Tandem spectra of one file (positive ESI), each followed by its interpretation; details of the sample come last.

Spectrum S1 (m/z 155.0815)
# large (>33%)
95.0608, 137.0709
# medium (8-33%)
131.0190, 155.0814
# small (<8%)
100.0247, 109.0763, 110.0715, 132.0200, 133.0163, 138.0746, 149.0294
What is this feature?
Fragment formulas: 137.0709 C7H9N2O+, 109.0763 C6H9N2+, 95.0608 C5H7N2+. Ion C7H11N2O2+, likely [M+H]+ of C7H10N2O2; structure open. (p = 0.99). Elutes at 0.3 min.
Structure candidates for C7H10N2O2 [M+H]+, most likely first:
- 3-(1-methylimidazol-4-yl)propanoic acid, Cn1cnc(CCC(=O)O)c1: 0.10
- none of these: 0.90

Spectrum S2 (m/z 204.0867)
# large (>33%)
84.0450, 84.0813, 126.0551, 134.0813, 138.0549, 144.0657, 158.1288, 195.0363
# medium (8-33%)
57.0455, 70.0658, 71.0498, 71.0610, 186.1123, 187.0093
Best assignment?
Fragments: 126.0551 C6H8NO2+, 84.0450 C4H6NO+. Ion formula C8H14NO5+; adduct and structure open. (p = 1.00). Elutes at 0.3 min.

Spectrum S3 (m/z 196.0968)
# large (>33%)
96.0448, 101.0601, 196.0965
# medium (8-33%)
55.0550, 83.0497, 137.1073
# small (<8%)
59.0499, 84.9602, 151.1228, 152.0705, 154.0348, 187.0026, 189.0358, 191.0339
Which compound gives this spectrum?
Peaks explained: 101.0601 C5H9O2+, 96.0448 C5H6NO+. Ion formula C10H14NO3+; adduct and structure open. (p = 0.99). Elutes at 0.4 min.
Structure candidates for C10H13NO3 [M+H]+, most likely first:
- 5-(4-oxo-1-pyridinyl)pentanoic acid, O=C(O)CCCCn1ccc(=O)cc1: 0.14
- O=C([O-])CCCC[n+]1cccc(O)c1 (in silico): 0.03
- none of these: 0.83

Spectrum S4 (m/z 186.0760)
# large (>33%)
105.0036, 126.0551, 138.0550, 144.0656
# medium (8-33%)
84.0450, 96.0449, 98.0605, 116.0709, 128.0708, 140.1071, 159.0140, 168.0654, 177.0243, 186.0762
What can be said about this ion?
Ion formula C8H12NO4+; adduct and structure open. (p = 1.00). Elutes at 0.4 min.
Structure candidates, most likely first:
- N-acetylglucosamine, CC(=O)NC1C(O)OC(CO)C(O)C1O as [M+H-2H2O]+: 0.27
- CC(=O)NC1=CC(O)C(CO)OC1O as [M+H-H2O]+: 0.07
- CC(=O)NC1C2OCC(O2)C(O)C1O as [M+H-H2O]+: 0.06
- N-Acetyl-D-Mannosamine, CC(=O)NC(C=O)C(O)C(O)C(O)CO as [M+H-2H2O]+: 0.05
- CC(=O)NC1C(O)OC2COC1C2O as [M+H-H2O]+: 0.03
- none of these: 0.52

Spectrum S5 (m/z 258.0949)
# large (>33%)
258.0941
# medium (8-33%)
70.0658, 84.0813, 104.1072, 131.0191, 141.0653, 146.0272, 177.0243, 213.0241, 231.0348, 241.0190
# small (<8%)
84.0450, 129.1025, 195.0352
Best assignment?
Ion formula C9H17NNaO6+; adduct and structure open. Another ion of the same compound would help confirm this. (p = 0.90). Elutes at 0.4 min.

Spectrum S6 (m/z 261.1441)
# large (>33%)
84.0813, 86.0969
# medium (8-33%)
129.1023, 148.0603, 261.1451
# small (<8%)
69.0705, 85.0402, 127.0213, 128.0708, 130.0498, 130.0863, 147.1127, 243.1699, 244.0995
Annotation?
Formula C11H20N2O5, ion [M+H]+. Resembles Leu-Glu (CC(C)CC(N)C(=O)NC(CCC(=O)O)C(=O)O) but not peak for peak; possibly an isomer. (Organic acids and derivatives > Carboxylic acids and derivatives). Elutes at 0.4 min.

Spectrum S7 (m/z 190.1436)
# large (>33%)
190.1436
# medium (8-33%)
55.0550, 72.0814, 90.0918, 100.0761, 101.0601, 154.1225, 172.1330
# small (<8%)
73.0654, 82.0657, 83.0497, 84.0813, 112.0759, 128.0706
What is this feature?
Ion C9H20NO3+, likely [M+H]+ of C9H19NO3; structure open. (p = 0.99). Elutes at 0.4 min.
Structure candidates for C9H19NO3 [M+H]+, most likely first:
- CC(O)C(C)NCCCCC(=O)O (in silico): 0.08
- 5-(4-hydroxybutylamino)pentanoic acid, O=C(O)CCCCNCCCCO: 0.07
- none of these: 0.85

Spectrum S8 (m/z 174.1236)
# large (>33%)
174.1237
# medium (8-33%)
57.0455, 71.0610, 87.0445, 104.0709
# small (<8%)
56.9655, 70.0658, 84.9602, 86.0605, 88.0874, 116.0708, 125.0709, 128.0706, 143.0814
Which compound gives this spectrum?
Ion C7H16N3O2+, likely [M+H]+ of C7H15N3O2; structure open. Likely class: Carboxylic acids and derivatives. (p = 0.91). Elutes at 0.4 min.
Structure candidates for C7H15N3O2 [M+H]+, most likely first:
- CN=C(NC)NCCCC(=O)O (in silico): 0.21
- none of these: 0.79

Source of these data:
Source: Rattus norvegicus
Mass spectrometer: Q Exactive
This injection: treatment: control diet; strain: Sprague Dawley; method: C18 reverse phase, positive mode, Q Exactive; material: feces; extract: methanol-water methanol-water (1:1); time: time point 2; latitude and longitude as deposited: 42.06 N, 87.67 W
Study: ONR Primary - Stool and Plasma
